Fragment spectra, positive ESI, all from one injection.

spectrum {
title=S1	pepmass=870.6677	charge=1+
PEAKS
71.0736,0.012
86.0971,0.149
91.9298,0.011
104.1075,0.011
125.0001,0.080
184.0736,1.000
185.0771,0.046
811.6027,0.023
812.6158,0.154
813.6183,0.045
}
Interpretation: Not annotated. Observed at 802 s.

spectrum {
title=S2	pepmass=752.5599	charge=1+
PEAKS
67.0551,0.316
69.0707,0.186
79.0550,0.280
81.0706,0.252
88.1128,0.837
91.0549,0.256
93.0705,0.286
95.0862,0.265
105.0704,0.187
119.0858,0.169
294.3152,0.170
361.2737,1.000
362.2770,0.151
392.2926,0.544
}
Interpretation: [M+H]+ of C43H78NO7P. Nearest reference: PE O-38:5; the fit is partial. Only the total of carbons and double bonds is known. Compound class: ether phosphatidylethanolamine. Observed at 798 s.
Peak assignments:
91.0549 C7H7+
93.0705 C7H9+
95.0862 C7H11+
105.0704 C8H9+
119.0858 C9H11+
294.3152 C20H40N+
361.2737 C23H37O3+
392.2926 C20H43NO4P+

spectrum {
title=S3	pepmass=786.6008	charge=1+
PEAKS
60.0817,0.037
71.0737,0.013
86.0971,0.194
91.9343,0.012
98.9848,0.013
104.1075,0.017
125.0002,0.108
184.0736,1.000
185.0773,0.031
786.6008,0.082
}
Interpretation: [M+H]+ of PC 36:2, C44H84NO8P (rule-based lipid annotation). Observed at 801 s.
Peak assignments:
86.0971 C5H12N+
125.0002 C2H6O4P+
184.0736 C5H15NO4P+
786.6008 C44H85NO8P+ (precursor)

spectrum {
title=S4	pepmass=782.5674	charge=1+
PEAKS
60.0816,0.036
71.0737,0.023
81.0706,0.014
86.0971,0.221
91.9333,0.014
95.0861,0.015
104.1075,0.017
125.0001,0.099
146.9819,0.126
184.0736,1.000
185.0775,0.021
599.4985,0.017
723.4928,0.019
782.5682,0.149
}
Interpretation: The ion is C42H82NNaO8P+. Likely class: Glycerophospholipids. Observed at 797 s.
Peak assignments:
86.0971 C5H12N+
146.9819 C2H5NaO4P+
782.5682 C42H82NNaO8P+ (precursor)

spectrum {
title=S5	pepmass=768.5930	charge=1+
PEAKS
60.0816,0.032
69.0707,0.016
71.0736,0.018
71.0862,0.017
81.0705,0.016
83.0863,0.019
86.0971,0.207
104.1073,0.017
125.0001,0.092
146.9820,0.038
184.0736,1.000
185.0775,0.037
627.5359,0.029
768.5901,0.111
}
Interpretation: The ion is C44H83NO7P+. Likely class: Glycerophospholipids. Observed at 803 s.
Peak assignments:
86.0971 C5H12N+
125.0001 C2H6O4P+
184.0736 C5H15NO4P+
768.5901 C44H83NO7P+ (precursor)

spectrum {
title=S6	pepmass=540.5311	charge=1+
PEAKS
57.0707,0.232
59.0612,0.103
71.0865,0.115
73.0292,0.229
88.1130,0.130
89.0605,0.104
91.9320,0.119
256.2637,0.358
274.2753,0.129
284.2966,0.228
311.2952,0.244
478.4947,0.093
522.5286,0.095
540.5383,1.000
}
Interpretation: The ion is C34H70NO3+. Observed at 800 s.
Peak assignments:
57.0707 C4H9+
71.0865 C5H11+
73.0292 C3H5O2+
88.1130 C5H14N+
256.2637 C16H34NO+
274.2753 C16H36NO2+
284.2966 C18H38NO+
311.2952 C20H39O2+
522.5286 C34H68NO2+ loss of H2O
540.5383 C34H70NO3+ (precursor)

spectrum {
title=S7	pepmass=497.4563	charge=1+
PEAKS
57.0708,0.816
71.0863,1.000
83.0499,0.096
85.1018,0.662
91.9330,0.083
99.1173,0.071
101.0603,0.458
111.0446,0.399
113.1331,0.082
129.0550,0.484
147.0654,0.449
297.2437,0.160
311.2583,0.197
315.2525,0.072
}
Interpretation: The ion is C31H61O4+. Likely class: Fatty Acyls. Observed at 798 s.
Peak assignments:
57.0708 C4H9+
71.0863 C5H11+
83.0499 C5H7O+
85.1018 C6H13+
99.1173 C7H15+
101.0603 C5H9O2+
111.0446 C6H7O2+
113.1331 C8H17+
129.0550 C6H9O3+
147.0654 C6H11O4+
297.2437 C18H33O3+
311.2583 C19H35O3+
315.2525 C18H35O4+

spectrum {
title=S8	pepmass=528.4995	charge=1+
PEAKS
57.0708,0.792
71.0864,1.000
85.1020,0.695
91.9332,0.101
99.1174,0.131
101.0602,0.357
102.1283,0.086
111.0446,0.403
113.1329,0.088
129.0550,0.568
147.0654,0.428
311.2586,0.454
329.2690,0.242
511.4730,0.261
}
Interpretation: The ion is C32H66NO4+. Likely class: Fatty Acyls. Observed at 798 s.
Peak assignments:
57.0708 C4H9+
71.0864 C5H11+
85.1020 C6H13+
99.1174 C7H15+
101.0602 C5H9O2+
111.0446 C6H7O2+
113.1329 C8H17+
129.0550 C6H9O3+
147.0654 C6H11O4+
329.2690 C19H37O4+
511.4730 C32H63O4+ loss of NH3

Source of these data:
Source: Homo sapiens
Mass spectrometer: Q-Exactive
Preparation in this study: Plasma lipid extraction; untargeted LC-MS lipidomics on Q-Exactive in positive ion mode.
Material: plasma
Method: positive mode LC-MS, Q-Exactive
Clinical group: early-stage lung cancer
Dataset: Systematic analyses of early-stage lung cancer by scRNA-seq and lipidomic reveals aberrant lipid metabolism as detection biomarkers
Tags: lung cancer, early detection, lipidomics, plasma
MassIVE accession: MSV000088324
